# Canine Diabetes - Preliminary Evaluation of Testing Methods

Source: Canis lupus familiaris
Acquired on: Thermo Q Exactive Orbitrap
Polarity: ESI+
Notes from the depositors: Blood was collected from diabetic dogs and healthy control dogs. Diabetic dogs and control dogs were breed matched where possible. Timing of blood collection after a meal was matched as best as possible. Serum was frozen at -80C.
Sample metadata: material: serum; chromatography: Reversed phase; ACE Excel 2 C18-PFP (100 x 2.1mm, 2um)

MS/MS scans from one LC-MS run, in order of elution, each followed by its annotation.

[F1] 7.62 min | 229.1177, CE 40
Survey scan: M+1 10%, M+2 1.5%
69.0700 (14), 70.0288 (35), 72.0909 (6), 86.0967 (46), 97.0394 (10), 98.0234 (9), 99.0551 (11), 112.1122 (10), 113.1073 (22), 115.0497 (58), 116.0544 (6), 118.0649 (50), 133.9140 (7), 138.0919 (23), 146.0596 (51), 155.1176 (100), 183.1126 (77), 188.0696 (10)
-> Ion C10H17N2O4+, likely [M+H]+ of C10H16N2O4; structure open. Class: Carboxylic acids and derivatives. Estimated probability 0.80.
Assigned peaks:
- m/z 69.0700 C5H9+
- m/z 70.0288 C3H4NO+
- m/z 86.0967 C5H12N+
- m/z 97.0394 C4H5N2O+
- m/z 98.0234 C4H4NO2+
- m/z 99.0551 C4H7N2O+
- m/z 112.1122 C7H14N+
- m/z 113.1073 C6H13N2+
- m/z 115.0497 C4H7N2O2+
- m/z 118.0649 C8H8N+
- m/z 138.0919 C8H12NO+ (loss of C2H5NO3)
- m/z 146.0596 C9H8NO+ (loss of CH9NO3)
- m/z 155.1176 C8H15N2O+ (loss of C2H2O3)
- m/z 183.1126 C9H15N2O2+ (loss of CH2O2)

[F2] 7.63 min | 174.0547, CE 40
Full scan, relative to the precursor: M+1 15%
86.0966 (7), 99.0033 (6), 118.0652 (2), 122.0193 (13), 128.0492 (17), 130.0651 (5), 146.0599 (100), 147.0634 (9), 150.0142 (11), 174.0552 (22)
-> Ion C10H8NO2+, likely [M+H]+ of C10H7NO2; structure open. Estimated probability 0.96.
Assigned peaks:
- m/z 128.0492 C9H6N+ (loss of CH2O2)
- m/z 130.0651 C9H8N+ (loss of CO2)
- m/z 146.0599 C9H8NO+ (loss of CO)
- m/z 174.0552 precursor
Chance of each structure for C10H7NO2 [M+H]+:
- 0.47 2-quinolinecarboxylic acid, O=C(O)c1ccc2ccccc2n1
- 0.53 other

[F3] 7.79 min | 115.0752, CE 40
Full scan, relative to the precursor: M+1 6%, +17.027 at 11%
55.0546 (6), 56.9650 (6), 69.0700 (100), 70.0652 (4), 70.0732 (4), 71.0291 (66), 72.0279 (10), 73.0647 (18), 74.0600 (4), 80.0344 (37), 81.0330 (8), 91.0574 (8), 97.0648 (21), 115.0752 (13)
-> Ion C6H11O2+, likely [M+H]+ of C6H10O2; structure open. Class: Lactones. Estimated probability 0.98.
Assigned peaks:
- m/z 55.0546 C4H7+ (loss of C2H4O2)
- m/z 69.0700 C5H9+ (loss of CH2O2)
- m/z 73.0647 C4H9O+ (loss of C2H2O)
- m/z 81.0330 C5H5O+ (loss of CH6O)
- m/z 97.0648 C6H9O+ (loss of H2O)
- m/z 115.0752 precursor
Chance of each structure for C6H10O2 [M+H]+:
- 0.33 Caprolactone, O=C1CCCCCO1
- 0.11 5-Hexanolide, CC1CCCC(=O)O1
- 0.07 Gamma-Caprolactone, CCC1CCC(=O)O1
- 0.03 Hexane-2,5-dione, CC(=O)CCC(C)=O
- 0.46 other

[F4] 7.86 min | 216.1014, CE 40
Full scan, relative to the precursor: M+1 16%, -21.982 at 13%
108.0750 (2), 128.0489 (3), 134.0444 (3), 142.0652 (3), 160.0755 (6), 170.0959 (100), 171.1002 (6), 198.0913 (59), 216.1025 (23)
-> Ion C13H14NO2+, likely [M+H]+ of C13H13NO2; structure open. Estimated probability 0.96.
Assigned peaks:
- m/z 160.0755 C10H10NO+ (loss of C3H4O)
- m/z 170.0959 C12H12N+ (loss of CH2O2)
- m/z 198.0913 C13H12NO+ (loss of H2O)
- m/z 216.1025 precursor

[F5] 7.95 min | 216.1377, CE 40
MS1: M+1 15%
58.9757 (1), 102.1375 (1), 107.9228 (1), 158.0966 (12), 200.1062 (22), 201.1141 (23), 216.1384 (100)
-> Composition C14H18NO+; not identified further. Estimated probability 0.99.
Assigned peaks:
- m/z 158.0966 C11H12N+ (loss of C3H6O)
- m/z 200.1062 C13H14NO+ (loss of CH4)
- m/z 201.1141 C13H15NO+•
- m/z 216.1384 precursor

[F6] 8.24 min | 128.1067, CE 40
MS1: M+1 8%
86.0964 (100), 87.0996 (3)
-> Ion C7H14NO+, likely [M+H]+ of C7H13NO; structure open. Estimated probability 0.96.
Assigned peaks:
- m/z 86.0964 C5H12N+ (loss of C2H2O)

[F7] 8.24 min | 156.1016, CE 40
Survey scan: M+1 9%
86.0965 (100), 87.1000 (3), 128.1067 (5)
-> Composition C8H14NO2+; not identified further. Class: Carboxylic acids and derivatives. Estimated probability 0.99.
Assigned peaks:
- m/z 86.0965 C5H12N+ (loss of C3H2O2)
- m/z 128.1067 C7H14NO+ (loss of CO)
Chance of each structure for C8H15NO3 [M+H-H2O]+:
- 0.13 N-acetyl-l-leucine, CC(=O)NC(CC(C)C)C(=O)O
- 0.04 N-acetyl-d-norleucine, CCCCC(NC(C)=O)C(=O)O
- 0.04 N-Acetyl-allo-isoleucine, CCC(C)C(NC(C)=O)C(=O)O
- 0.79 other

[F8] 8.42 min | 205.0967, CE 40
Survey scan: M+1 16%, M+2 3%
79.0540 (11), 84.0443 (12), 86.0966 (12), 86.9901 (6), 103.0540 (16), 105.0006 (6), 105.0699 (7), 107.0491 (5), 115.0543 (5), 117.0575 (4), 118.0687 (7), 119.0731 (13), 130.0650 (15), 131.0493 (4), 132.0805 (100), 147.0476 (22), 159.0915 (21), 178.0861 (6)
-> Ion C11H13N2O2+, likely [M+H]+ of C11H12N2O2; structure open. Class: Carboxylic acids and derivatives. Estimated probability 0.99.
Assigned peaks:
- m/z 79.0540 C6H7+
- m/z 84.0443 C4H6NO+
- m/z 103.0540 C8H7+
- m/z 105.0699 C8H9+
- m/z 107.0491 C7H7O+ (loss of C4H6N2O)
- m/z 115.0543 C9H7+ (loss of C2H6N2O2)
- m/z 119.0731 C8H9N+•
- m/z 130.0650 C9H8N+ (loss of C2H5NO2)
- m/z 132.0805 C9H10N+ (loss of C2H3NO2)
- m/z 159.0915 C10H11N2+ (loss of CH2O2)
- m/z 178.0861 C10H12NO2+ (loss of HCN)
Chance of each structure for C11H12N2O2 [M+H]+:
- 0.17 N#CCNC(Cc1ccccc1)C(=O)O (in silico)
- 0.83 other

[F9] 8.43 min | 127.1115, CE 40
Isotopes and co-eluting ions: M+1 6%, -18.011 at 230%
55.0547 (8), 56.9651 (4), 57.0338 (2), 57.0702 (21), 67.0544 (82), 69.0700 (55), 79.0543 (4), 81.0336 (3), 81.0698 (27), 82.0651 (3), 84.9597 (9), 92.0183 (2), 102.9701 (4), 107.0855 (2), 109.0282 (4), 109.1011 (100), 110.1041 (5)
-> Composition C8H15O+; not identified further. Estimated probability 1.00.
Assigned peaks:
- m/z 55.0547 C4H7+ (loss of C4H8O)
- m/z 57.0702 C4H9+ (loss of C4H6O)
- m/z 67.0544 C5H7+ (loss of C3H8O)
- m/z 69.0700 C5H9+ (loss of C3H6O)
- m/z 79.0543 C6H7+ (loss of C2H8O)
- m/z 81.0698 C6H9+ (loss of C2H6O)
- m/z 109.1011 C8H13+ (loss of H2O)
Chance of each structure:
- 0.21 sulcatone, CC(=O)CCC=C(C)C as [M+H]+
- 0.06 3,5-dimethylcyclohexanone, CC1CC(=O)CC(C)C1 as [M+H]+
- 0.05 3,3-dimethylcyclohexan-1-one, CC1(C)CCCC(=O)C1 as [M+H]+
- 0.04 1,2,2-trimethylcyclopentane-1,3-diol, CC1(O)CCC(O)C1(C)C as [M+H-H2O]+
- 0.03 3,4,5-trimethylcyclopentane-1,2-diol, CC1C(C)C(O)C(O)C1C as [M+H-H2O]+
- 0.61 other

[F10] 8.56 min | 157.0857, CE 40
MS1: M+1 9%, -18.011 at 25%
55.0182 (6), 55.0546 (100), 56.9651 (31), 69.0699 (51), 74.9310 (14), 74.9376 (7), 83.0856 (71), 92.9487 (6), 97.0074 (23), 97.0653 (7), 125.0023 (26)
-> Composition C8H13O3+; not identified further. Estimated probability 1.00.
Assigned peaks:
- m/z 55.0182 C3H3O+
- m/z 55.0546 C4H7+
- m/z 69.0699 C5H9+ (loss of C3H4O3)
- m/z 83.0856 C6H11+ (loss of C2H2O3)
- m/z 97.0653 C6H9O+ (loss of C2H4O2)

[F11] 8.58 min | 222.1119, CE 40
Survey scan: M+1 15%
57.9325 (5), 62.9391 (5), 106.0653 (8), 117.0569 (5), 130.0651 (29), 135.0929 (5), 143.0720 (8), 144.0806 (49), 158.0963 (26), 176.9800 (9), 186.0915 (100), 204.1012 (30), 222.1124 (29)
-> Ion C12H16NO3+, likely [M+H]+ of C12H15NO3; structure open. Estimated probability 0.96.
Assigned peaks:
- m/z 106.0653 C7H8N+
- m/z 130.0651 C9H8N+ (loss of C3H8O3)
- m/z 144.0806 C10H10N+ (loss of C2H6O3)
- m/z 158.0963 C11H12N+ (loss of CH2O2 + H2O)
- m/z 186.0915 C12H12NO+ (loss of 2 H2O)
- m/z 204.1012 C12H14NO2+ (loss of H2O)
- m/z 222.1124 precursor

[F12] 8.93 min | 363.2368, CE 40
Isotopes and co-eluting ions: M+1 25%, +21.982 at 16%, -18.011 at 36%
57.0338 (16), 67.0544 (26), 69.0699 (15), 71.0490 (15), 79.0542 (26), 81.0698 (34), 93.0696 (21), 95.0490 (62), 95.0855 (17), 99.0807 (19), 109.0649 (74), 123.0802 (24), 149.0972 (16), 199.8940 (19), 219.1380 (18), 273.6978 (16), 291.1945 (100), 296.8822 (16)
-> Ion C18H35O7+, likely [M+H]+ of C18H34O7; structure open. Estimated probability 0.90.
Assigned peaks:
- m/z 57.0338 C3H5O+
- m/z 67.0544 C5H7+
- m/z 69.0699 C5H9+
- m/z 71.0490 C4H7O+
- m/z 79.0542 C6H7+
- m/z 81.0698 C6H9+
- m/z 93.0696 C7H9+
- m/z 95.0490 C6H7O+
- m/z 95.0855 C7H11+
- m/z 99.0807 C6H11O+
- m/z 109.0649 C7H9O+
- m/z 123.0802 C8H11O+
- m/z 291.1945 C18H27O3+ (loss of H8O4)

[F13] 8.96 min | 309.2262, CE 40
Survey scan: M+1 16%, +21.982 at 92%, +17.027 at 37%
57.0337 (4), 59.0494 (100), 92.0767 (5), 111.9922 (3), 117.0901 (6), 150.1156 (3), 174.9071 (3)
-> Ion C15H33O6+, likely [M+H]+ of C15H32O6; structure open. Class: Organooxygen compounds. Estimated probability 0.99.
Assigned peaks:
- m/z 59.0494 C3H7O+
- m/z 117.0901 C6H13O2+
Chance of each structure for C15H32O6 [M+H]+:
- 0.28 PPG (5), CC(O)COC(C)COC(C)COC(C)COC(C)CO
- 0.08 CC(O)COCC(C)OC(C)COCC(C)OC(C)CO
- 0.04 CC(O)COC(C)COCC(C)OCC(C)OCC(C)O
- 0.03 OCCCOCCCOCCCOCCCOCCCO
- 0.57 other

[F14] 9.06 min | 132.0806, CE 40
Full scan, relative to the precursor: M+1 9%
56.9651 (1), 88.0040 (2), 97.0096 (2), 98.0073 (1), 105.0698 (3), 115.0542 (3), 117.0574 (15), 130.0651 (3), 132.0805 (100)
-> Composition C9H10N+; not identified further. Class: Indoles and derivatives. Estimated probability 1.00.
Assigned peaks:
- m/z 105.0698 C8H9+ (loss of HCN)
- m/z 115.0542 C9H7+ (loss of NH3)
- m/z 117.0574 C8H7N+•
- m/z 132.0805 precursor

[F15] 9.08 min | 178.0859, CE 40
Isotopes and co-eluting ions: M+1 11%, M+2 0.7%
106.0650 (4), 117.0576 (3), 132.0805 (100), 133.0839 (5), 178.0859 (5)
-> Ion C10H12NO2+, likely [M+H]+ of C10H11NO2; structure open. Estimated probability 1.00.
Assigned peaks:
- m/z 132.0805 C9H10N+ (loss of CH2O2)
- m/z 178.0859 precursor
Chance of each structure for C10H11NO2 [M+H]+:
- 0.44 1,2,3,4-tetrahydroquinoline-2-carboxylic acid, O=C(O)C1CCc2ccccc2N1
- 0.04 1,2,3,4-tetrahydroquinolin-2-yl formate, O=COC1CCc2ccccc2N1
- 0.52 other

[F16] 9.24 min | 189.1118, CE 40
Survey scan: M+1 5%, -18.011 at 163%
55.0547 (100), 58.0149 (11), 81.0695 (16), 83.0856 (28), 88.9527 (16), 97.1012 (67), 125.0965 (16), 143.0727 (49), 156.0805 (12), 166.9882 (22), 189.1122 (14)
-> Ion C9H17O4+, likely [M+H]+ of C9H16O4; structure open. Estimated probability 0.98.
Assigned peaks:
- m/z 55.0547 C4H7+
- m/z 81.0695 C6H9+
- m/z 83.0856 C6H11+
- m/z 97.1012 C7H13+ (loss of C2H4O4)
- m/z 125.0965 C8H13O+ (loss of CH2O2 + H2O)
- m/z 189.1122 precursor
Chance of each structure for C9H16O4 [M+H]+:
- 0.15 Azelaic acid, O=C(O)CCCCCCCC(=O)O
- 0.85 other

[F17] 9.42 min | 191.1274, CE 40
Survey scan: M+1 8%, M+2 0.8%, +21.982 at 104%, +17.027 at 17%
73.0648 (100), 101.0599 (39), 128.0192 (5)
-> Ion C9H19O4+, likely [M+H]+ of C9H18O4; structure open. Estimated probability 0.97.
Assigned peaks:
- m/z 73.0648 C4H9O+
- m/z 101.0599 C5H9O2+ (loss of C4H10O2)
Chance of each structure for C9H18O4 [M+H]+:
- 0.43 1-(1-methoxypropan-2-yloxy)propan-2-yl acetate, COCC(C)OCC(C)OC(C)=O
- 0.06 2-(1-methoxypropan-2-yloxy)propyl acetate, COCC(C)OC(C)COC(C)=O
- 0.04 2-(2-methoxypropoxy)propyl acetate, COC(C)COC(C)COC(C)=O
- 0.47 other

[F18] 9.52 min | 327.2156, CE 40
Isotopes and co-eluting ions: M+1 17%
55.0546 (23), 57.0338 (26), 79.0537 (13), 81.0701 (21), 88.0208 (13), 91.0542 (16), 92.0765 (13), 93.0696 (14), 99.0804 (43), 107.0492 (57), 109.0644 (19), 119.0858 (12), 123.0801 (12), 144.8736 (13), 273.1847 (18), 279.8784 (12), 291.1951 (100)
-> Ion formula probably C18H31O5+. Another ion of the same compound would help confirm this. Estimated probability 0.79.
Assigned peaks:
- m/z 55.0546 C4H7+
- m/z 57.0338 C3H5O+
- m/z 79.0537 C6H7+
- m/z 81.0701 C6H9+
- m/z 91.0542 C7H7+
- m/z 93.0696 C7H9+
- m/z 99.0804 C6H11O+
- m/z 107.0492 C7H7O+
- m/z 109.0644 C7H9O+
- m/z 119.0858 C9H11+
- m/z 123.0801 C8H11O+
- m/z 273.1847 C18H25O2+ (loss of 3 H2O)
- m/z 291.1951 C18H27O3+ (loss of 2 H2O)

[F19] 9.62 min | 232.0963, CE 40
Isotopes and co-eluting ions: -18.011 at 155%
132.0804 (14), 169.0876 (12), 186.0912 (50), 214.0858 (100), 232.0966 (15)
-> Composition C13H14NO3+; not identified further. Estimated probability 0.99.
Assigned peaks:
- m/z 132.0804 C9H10N+
- m/z 169.0876 C12H11N+•
- m/z 186.0912 C12H12NO+ (loss of CH2O2)
- m/z 214.0858 C13H12NO2+ (loss of H2O)
- m/z 232.0966 precursor

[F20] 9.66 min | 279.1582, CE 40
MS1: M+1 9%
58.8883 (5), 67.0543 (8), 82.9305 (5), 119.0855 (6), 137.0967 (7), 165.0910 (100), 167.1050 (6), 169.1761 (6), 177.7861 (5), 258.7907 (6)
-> Ion C16H23O4+, likely [M+H]+ of C16H22O4; structure open. Estimated probability 0.91.
Assigned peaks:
- m/z 67.0543 C5H7+
- m/z 119.0855 C9H11+
- m/z 137.0967 C9H13O+
- m/z 165.0910 C10H13O2+
Chance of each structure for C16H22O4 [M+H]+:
- 0.11 alpha-Cehc, Cc1c(C)c2c(c(C)c1O)CCC(C)(CCC(=O)O)O2
- 0.11 Cc1c(C)c2c(c(C)c1O)CC(CC(=O)O)C(C)(C)O2
- 0.04 CCC1(C(=O)OC)CCc2c(C)c(O)c(C)c(C)c2O1
- 0.04 alpha-tocopheronolactone, Cc1c(C)c(O)c(CCC2(C)CCC(=O)O2)c(C)c1O
- 0.03 CCOC(=O)C1(C)CCc2c(C)c(O)c(C)c(C)c2O1
- 0.67 other

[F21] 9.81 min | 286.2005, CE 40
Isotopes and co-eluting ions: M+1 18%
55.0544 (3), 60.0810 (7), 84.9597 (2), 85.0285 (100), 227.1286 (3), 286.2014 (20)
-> Composition C15H28NO4+; not identified further. Class: Fatty Acyls. Estimated probability 1.00.
Assigned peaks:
- m/z 60.0810 C3H10N+
- m/z 85.0285 C4H5O2+
- m/z 286.2014 precursor

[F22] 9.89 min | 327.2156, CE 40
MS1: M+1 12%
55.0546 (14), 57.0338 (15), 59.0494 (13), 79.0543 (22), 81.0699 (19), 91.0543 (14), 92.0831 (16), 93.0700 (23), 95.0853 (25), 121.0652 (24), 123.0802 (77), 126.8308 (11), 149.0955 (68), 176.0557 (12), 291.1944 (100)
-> Composition C18H31O5+; not identified further. Estimated probability 0.97.
Assigned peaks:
- m/z 55.0546 C4H7+
- m/z 57.0338 C3H5O+
- m/z 59.0494 C3H7O+
- m/z 79.0543 C6H7+
- m/z 81.0699 C6H9+
- m/z 91.0543 C7H7+
- m/z 93.0700 C7H9+
- m/z 95.0853 C7H11+
- m/z 121.0652 C8H9O+
- m/z 123.0802 C8H11O+
- m/z 149.0955 C10H13O+
- m/z 291.1944 C18H27O3+ (loss of 2 H2O)

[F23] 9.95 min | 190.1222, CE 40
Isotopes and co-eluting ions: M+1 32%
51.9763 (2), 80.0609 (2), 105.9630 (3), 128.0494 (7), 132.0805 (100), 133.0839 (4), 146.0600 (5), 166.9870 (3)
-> Composition C12H16NO+; not identified further. Estimated probability 0.94.
Assigned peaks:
- m/z 128.0494 C9H6N+ (loss of C3H10O)
- m/z 132.0805 C9H10N+ (loss of C3H6O)
- m/z 146.0600 C9H8NO+ (loss of C3H8)

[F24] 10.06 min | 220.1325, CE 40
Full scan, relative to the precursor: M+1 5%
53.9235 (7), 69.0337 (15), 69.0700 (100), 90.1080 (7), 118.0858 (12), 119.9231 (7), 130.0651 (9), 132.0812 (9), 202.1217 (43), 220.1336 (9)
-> Composition C13H18NO2+; not identified further. Estimated probability 0.90.
Assigned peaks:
- m/z 69.0337 C4H5O+
- m/z 69.0700 C5H9+
- m/z 118.0858 C5H12NO2+
- m/z 130.0651 C9H8N+ (loss of C4H10O2)
- m/z 132.0812 C9H10N+ (loss of C4H8O2)
- m/z 202.1217 C13H16NO+ (loss of H2O)
- m/z 220.1336 precursor

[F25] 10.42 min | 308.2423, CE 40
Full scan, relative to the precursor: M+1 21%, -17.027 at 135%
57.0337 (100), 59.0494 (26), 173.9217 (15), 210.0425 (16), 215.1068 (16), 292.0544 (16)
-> Composition C15H34NO5+; not identified further. Another ion of the same compound would help confirm this. Estimated probability 0.93.
Assigned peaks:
- m/z 57.0337 C3H5O+
- m/z 59.0494 C3H7O+

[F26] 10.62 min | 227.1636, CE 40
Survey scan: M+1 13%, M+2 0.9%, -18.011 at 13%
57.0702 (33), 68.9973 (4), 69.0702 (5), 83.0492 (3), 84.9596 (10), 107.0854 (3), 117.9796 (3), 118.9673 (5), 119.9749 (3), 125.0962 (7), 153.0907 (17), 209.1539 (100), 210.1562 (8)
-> Composition C13H23O3+; not identified further. Estimated probability 1.00.
Assigned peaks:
- m/z 57.0702 C4H9+
- m/z 68.9973 C3HO2+
- m/z 69.0702 C5H9+
- m/z 125.0962 C8H13O+
- m/z 153.0907 C9H13O2+ (loss of C4H10O)
- m/z 209.1539 C13H21O2+ (loss of H2O)

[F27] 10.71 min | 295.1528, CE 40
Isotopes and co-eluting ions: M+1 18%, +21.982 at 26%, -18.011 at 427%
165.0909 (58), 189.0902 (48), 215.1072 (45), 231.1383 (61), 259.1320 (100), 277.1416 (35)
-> Ion C16H23O5+, likely [M+H]+ of C16H22O5; structure open. Estimated probability 0.73.
Assigned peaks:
- m/z 165.0909 C10H13O2+
- m/z 189.0902 C12H13O2+
- m/z 215.1072 C14H15O2+ (loss of C2H8O3)
- m/z 231.1383 C15H19O2+ (loss of CH2O2 + H2O)
- m/z 259.1320 C16H19O3+ (loss of 2 H2O)
Chance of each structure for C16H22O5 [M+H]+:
- 0.48 Tocopheronic acid, CC1=C(C)C(=O)C(CCC(C)(O)CCC(=O)O)=C(C)C1=O
- 0.52 other

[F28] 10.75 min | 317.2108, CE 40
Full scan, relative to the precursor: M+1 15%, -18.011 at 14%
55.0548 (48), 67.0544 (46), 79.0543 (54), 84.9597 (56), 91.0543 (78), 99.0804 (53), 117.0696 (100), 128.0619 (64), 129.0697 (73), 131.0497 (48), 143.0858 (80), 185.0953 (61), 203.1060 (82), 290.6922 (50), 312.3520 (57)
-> Composition C20H29O3+; not identified further. Estimated probability 0.97.
Assigned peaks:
- m/z 55.0548 C4H7+
- m/z 67.0544 C5H7+
- m/z 79.0543 C6H7+
- m/z 91.0543 C7H7+
- m/z 99.0804 C6H11O+
- m/z 117.0696 C9H9+
- m/z 128.0619 C10H8+•
- m/z 129.0697 C10H9+
- m/z 131.0497 C9H7O+
- m/z 143.0858 C11H11+
- m/z 185.0953 C13H13O+
- m/z 203.1060 C13H15O2+
Chance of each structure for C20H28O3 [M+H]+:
- 0.07 15-deoxy-PGJ2, CCCCCC=CC=C1C(=O)C=CC1CC=CCCCC(=O)O
- 0.03 CCCCCC=CCC1C=CC(=O)C1=CC1OC1CCCC=O
- 0.90 other

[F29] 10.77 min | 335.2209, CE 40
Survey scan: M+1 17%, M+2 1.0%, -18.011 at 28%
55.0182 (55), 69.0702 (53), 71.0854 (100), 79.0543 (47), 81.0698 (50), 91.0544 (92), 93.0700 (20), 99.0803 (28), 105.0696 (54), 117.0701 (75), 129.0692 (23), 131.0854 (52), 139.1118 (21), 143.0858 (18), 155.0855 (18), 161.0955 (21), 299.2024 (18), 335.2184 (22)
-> Composition C20H31O4+; not identified further. Estimated probability 1.00.
Assigned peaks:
- m/z 55.0182 C3H3O+
- m/z 69.0702 C5H9+
- m/z 71.0854 C5H11+
- m/z 79.0543 C6H7+
- m/z 81.0698 C6H9+
- m/z 91.0544 C7H7+
- m/z 93.0700 C7H9+
- m/z 99.0803 C6H11O+
- m/z 105.0696 C8H9+
- m/z 117.0701 C9H9+
- m/z 129.0692 C10H9+
- m/z 131.0854 C10H11+
- m/z 139.1118 C9H15O+
- m/z 143.0858 C11H11+
- m/z 155.0855 C12H11+
- m/z 161.0955 C11H13O+
- m/z 335.2184 precursor
